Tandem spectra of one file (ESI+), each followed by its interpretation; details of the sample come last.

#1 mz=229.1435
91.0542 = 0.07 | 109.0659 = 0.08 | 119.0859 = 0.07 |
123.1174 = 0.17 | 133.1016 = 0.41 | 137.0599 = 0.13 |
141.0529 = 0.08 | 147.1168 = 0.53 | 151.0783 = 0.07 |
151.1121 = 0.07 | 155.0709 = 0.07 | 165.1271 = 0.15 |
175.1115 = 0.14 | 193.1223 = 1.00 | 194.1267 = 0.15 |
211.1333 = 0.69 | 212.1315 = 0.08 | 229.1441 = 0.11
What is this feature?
Ion C12H21O4+, likely [M+H]+ of C12H20O4; structure open. RT 4.5 min.
Annotated peaks: m/z 229.1441 C12H21O4+ (precursor); m/z 211.1333 C12H19O3+ loss of H2O; m/z 193.1223 C12H17O2+ loss of 2 H2O; m/z 175.1115 C12H15O+ loss of 3 H2O; m/z 165.1271 C11H17O+ loss of CH2O2 + H2O; m/z 155.0709 C8H11O3+ loss of C4H10O; m/z 151.1121 C10H15O+ loss of C2H6O3; m/z 147.1168 C11H15+ loss of CH6O4; m/z 133.1016 C10H13+ loss of C2H8O4; m/z 123.1174 C9H15+; m/z 119.0859 C9H11+; m/z 91.0542 C7H7+

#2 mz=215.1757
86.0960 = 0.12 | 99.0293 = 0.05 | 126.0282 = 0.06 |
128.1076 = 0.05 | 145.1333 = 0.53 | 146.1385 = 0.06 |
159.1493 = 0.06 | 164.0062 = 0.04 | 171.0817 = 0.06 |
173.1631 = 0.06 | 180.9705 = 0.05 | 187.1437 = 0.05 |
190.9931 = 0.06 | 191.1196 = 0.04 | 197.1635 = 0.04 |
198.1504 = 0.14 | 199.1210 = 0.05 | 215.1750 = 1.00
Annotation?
The ion is C11H23N2O2+. RT 2.1 min.
Annotated peaks: m/z 215.1750 C11H23N2O2+ (precursor); m/z 187.1437 C9H19N2O2+ loss of C2H4; m/z 159.1493 C8H19N2O+ loss of C3H4O; m/z 145.1333 C7H17N2O+ loss of C4H6O; m/z 128.1076 C7H14NO+ loss of C4H9NO; m/z 86.0960 C5H12N+

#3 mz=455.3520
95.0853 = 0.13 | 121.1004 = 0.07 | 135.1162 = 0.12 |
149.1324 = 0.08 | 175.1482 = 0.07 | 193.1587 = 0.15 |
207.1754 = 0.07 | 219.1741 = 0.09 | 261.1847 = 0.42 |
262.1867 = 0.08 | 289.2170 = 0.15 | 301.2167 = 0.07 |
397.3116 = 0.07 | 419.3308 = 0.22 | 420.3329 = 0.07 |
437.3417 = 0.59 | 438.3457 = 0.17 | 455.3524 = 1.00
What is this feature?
The ion is C30H47O3+. Class: Prenol lipids. RT 5.5 min.
Annotated peaks: m/z 455.3524 C30H47O3+ (precursor); m/z 437.3417 C30H45O2+ loss of H2O; m/z 419.3308 C30H43O+ loss of 2 H2O; m/z 397.3116 C27H41O2+ loss of C3H6O; m/z 301.2167 C20H29O2+; m/z 289.2170 C19H29O2+; m/z 261.1847 C17H25O2+; m/z 219.1741 C15H23O+; m/z 207.1754 C14H23O+; m/z 193.1587 C13H21O+; m/z 175.1482 C13H19+; m/z 149.1324 C11H17+; m/z 135.1162 C10H15+; m/z 121.1004 C9H13+; m/z 95.0853 C7H11+

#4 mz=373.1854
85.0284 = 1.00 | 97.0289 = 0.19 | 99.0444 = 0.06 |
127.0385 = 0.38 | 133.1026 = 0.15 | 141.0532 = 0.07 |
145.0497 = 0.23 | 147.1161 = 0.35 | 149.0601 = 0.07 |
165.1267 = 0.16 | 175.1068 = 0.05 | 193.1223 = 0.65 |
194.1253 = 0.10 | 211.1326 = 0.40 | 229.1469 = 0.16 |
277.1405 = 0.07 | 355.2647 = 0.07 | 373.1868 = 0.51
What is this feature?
The ion is C18H29O8+. RT 3.3 min.
Annotated peaks: m/z 373.1868 C18H29O8+ (precursor); m/z 211.1326 C12H19O3+; m/z 193.1223 C12H17O2+; m/z 165.1267 C11H17O+; m/z 149.0601 C9H9O2+; m/z 147.1161 C11H15+; m/z 145.0497 C6H9O4+; m/z 127.0385 C6H7O3+; m/z 99.0444 C5H7O2+; m/z 97.0289 C5H5O2+; m/z 85.0284 C4H5O2+

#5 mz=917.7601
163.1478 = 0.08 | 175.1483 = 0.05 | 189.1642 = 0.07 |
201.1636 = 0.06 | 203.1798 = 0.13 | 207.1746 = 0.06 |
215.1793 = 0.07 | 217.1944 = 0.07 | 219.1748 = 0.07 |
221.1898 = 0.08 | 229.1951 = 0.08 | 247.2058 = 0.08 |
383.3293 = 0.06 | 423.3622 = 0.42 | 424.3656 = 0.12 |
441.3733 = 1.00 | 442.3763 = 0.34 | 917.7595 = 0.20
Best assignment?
The ion is C60H101O6+. Class: Prenol lipids. RT 6.4 min.
Annotated peaks: m/z 917.7595 C60H101O6+ (precursor); m/z 441.3733 C30H49O2+; m/z 423.3622 C30H47O+; m/z 247.2058 C17H27O+; m/z 229.1951 C17H25+; m/z 221.1898 C15H25O+; m/z 219.1748 C15H23O+; m/z 217.1944 C16H25+; m/z 215.1793 C16H23+; m/z 207.1746 C14H23O+; m/z 203.1798 C15H23+; m/z 201.1636 C15H21+; m/z 189.1642 C14H21+; m/z 175.1483 C13H19+; m/z 163.1478 C12H19+

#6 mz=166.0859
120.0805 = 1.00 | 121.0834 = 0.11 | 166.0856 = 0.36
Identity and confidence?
Best structure, with high confidence: Phenylalanine, NC(Cc1ccccc1)C(=O)O (C9H11NO2, [M+H]+). Class: Carboxylic acids and derivatives. RT 0.5 min.
Annotated peaks: m/z 166.0856 C9H12NO2+ (precursor); m/z 120.0805 C8H10N+ phenylalanine immonium
Possible structures for C9H11NO2 [M+H]+ (probability): Phenylalanine, NC(Cc1ccccc1)C(=O)O 0.93; not listed 0.07

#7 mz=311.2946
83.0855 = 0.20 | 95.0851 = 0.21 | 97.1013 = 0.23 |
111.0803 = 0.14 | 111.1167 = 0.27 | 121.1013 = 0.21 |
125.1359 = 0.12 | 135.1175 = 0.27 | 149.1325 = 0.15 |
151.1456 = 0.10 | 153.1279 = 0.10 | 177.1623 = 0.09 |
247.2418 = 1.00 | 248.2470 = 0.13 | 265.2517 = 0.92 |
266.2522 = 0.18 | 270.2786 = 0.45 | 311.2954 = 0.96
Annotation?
The ion is C20H39O2+. Class: Fatty Acyls. Possibly formed in the source. RT 7.5 min.
Annotated peaks: m/z 311.2954 C20H39O2+ (precursor); m/z 265.2517 C18H33O+ loss of C2H6O; m/z 247.2418 C18H31+ loss of C2H8O2; m/z 153.1279 C10H17O+; m/z 149.1325 C11H17+; m/z 135.1175 C10H15+; m/z 121.1013 C9H13+; m/z 111.1167 C8H15+; m/z 111.0803 C7H11O+; m/z 97.1013 C7H13+; m/z 95.0851 C7H11+; m/z 83.0855 C6H11+

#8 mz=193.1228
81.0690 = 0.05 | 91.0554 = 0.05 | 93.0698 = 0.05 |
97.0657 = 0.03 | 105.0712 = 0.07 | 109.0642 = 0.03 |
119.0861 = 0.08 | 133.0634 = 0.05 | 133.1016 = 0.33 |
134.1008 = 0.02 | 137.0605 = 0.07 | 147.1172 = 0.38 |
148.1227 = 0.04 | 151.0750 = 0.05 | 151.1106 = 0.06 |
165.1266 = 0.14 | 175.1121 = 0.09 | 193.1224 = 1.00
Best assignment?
The ion is C12H17O2+. RT 4.5 min.
Annotated peaks: m/z 193.1224 C12H17O2+ (precursor); m/z 175.1121 C12H15O+ loss of H2O; m/z 165.1266 C11H17O+ loss of CO; m/z 151.0750 C9H11O2+ loss of C3H6; m/z 147.1172 C11H15+ loss of CH2O2; m/z 137.0605 C8H9O2+ loss of C4H8; m/z 133.1016 C10H13+ loss of C2H4O2; m/z 119.0861 C9H11+ loss of C3H6O2; m/z 109.0642 C7H9O+ loss of C5H8O; m/z 97.0657 C6H9O+ loss of C6H8O; m/z 93.0698 C7H9+; m/z 81.0690 C6H9+

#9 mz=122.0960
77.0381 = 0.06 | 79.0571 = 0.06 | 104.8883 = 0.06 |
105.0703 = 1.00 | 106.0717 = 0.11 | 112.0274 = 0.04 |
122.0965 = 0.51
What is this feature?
The ion is C8H12N+. Class: Benzene and substituted derivatives. RT 0.7 min.
Annotated peaks: m/z 122.0965 C8H12N+ (precursor); m/z 105.0703 C8H9+ loss of NH3; m/z 77.0381 C6H5+ loss of C2H7N

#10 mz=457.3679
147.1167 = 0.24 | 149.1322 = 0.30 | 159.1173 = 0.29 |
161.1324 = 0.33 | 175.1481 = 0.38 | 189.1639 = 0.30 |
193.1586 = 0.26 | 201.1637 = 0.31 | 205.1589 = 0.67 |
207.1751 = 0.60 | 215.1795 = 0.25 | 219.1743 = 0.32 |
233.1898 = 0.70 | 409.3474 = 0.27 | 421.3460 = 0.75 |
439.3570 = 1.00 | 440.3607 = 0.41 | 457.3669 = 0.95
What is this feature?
Ion C30H49O3+, likely [M+H]+ of C30H48O3; structure open. RT 5.1 min.
Annotated peaks: m/z 457.3669 C30H49O3+ (precursor); m/z 439.3570 C30H47O2+ loss of H2O; m/z 421.3460 C30H45O+ loss of 2 H2O; m/z 409.3474 C29H45O+ loss of CH4O2; m/z 233.1898 C16H25O+; m/z 219.1743 C15H23O+; m/z 215.1795 C16H23+; m/z 207.1751 C14H23O+; m/z 205.1589 C14H21O+; m/z 201.1637 C15H21+; m/z 193.1586 C13H21O+; m/z 189.1639 C14H21+; m/z 175.1481 C13H19+; m/z 161.1324 C12H17+; m/z 159.1173 C12H15+; m/z 149.1322 C11H17+; m/z 147.1167 C11H15+

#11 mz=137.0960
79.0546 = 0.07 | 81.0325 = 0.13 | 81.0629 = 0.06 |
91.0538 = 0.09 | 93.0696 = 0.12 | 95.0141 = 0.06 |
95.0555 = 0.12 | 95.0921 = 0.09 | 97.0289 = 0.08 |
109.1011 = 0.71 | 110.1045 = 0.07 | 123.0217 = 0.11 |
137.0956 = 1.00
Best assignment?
The ion is C9H13O+. RT 4.2 min.
Annotated peaks: m/z 137.0956 C9H13O+ (precursor); m/z 109.1011 C8H13+ loss of CO; m/z 93.0696 C7H9+ loss of C2H4O; m/z 91.0538 C7H7+ loss of C2H6O; m/z 79.0546 C6H7+ loss of C3H6O

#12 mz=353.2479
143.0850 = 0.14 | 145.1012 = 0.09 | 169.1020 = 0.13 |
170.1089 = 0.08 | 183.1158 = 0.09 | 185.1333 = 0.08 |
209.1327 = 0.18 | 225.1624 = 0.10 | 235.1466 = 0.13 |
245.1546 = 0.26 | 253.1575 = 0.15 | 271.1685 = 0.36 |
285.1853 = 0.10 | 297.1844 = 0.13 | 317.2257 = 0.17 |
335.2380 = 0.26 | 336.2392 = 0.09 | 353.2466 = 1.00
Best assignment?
The ion is C24H33O2+. Class: Steroids and steroid derivatives. Possibly formed in the source. RT 4.2 min.
Annotated peaks: m/z 353.2466 C24H33O2+ (precursor); m/z 335.2380 C24H31O+ loss of H2O; m/z 317.2257 C24H29+ loss of 2 H2O; m/z 297.1844 C20H25O2+ loss of C4H8; m/z 285.1853 C19H25O2+ loss of C5H8; m/z 271.1685 C18H23O2+ loss of C6H10; m/z 245.1546 C16H21O2+; m/z 209.1327 C16H17+; m/z 185.1333 C14H17+; m/z 170.1089 C13H14+•; m/z 169.1020 C13H13+; m/z 145.1012 C11H13+; m/z 143.0850 C11H11+

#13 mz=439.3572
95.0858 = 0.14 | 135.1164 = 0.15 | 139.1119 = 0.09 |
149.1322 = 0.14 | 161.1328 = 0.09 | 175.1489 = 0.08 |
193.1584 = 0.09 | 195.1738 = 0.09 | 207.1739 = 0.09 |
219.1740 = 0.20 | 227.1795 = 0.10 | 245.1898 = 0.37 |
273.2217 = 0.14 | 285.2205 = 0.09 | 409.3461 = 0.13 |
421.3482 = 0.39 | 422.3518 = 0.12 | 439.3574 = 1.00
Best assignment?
The ion is C30H47O2+. RT 6.6 min.
Annotated peaks: m/z 439.3574 C30H47O2+ (precursor); m/z 421.3482 C30H45O+ loss of H2O; m/z 409.3461 C29H45O+ loss of CH2O; m/z 285.2205 C20H29O+; m/z 273.2217 C19H29O+; m/z 245.1898 C17H25O+; m/z 227.1795 C17H23+; m/z 219.1740 C15H23O+; m/z 207.1739 C14H23O+; m/z 195.1738 C13H23O+; m/z 193.1584 C13H21O+; m/z 175.1489 C13H19+; m/z 161.1328 C12H17+; m/z 149.1322 C11H17+; m/z 139.1119 C9H15O+; m/z 135.1164 C10H15+; m/z 95.0858 C7H11+

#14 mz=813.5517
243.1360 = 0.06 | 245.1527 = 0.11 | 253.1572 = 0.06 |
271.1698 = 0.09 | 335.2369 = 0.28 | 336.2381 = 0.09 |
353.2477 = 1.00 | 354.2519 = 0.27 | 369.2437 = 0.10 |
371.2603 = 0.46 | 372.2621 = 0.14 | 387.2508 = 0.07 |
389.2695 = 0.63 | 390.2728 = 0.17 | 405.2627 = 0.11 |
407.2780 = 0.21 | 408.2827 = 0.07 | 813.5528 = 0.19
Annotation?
The ion is C48H77O10+. Class: Steroids and steroid derivatives. RT 4.2 min.
Annotated peaks: m/z 813.5528 C48H77O10+ (precursor); m/z 407.2780 C24H39O5+; m/z 405.2627 C24H37O5+; m/z 389.2695 C24H37O4+; m/z 369.2437 C24H33O3+; m/z 353.2477 C24H33O2+; m/z 335.2369 C24H31O+; m/z 271.1698 C18H23O2+

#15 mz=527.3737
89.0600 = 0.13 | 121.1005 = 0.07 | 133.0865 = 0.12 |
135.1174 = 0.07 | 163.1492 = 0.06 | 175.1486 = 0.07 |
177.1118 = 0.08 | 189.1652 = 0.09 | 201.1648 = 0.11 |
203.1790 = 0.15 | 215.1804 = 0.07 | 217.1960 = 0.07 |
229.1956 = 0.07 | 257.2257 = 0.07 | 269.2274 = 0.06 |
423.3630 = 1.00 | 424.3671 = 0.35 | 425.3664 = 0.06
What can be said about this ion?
The ion is C33H51O5+. RT 6.1 min.
Annotated peaks: m/z 423.3630 C30H47O+; m/z 269.2274 C20H29+; m/z 257.2257 C19H29+; m/z 229.1956 C17H25+; m/z 217.1960 C16H25+; m/z 215.1804 C16H23+; m/z 203.1790 C15H23+; m/z 201.1648 C15H21+; m/z 175.1486 C13H19+; m/z 163.1492 C12H19+; m/z 135.1174 C10H15+; m/z 121.1005 C9H13+

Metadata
Organism or sample type: Homo sapiens
MS platform: maXis
Preparation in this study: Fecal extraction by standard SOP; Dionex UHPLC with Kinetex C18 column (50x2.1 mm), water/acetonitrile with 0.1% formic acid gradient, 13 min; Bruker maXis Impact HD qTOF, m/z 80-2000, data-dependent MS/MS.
Material: feces
Data set: Danone fermentation study
Repository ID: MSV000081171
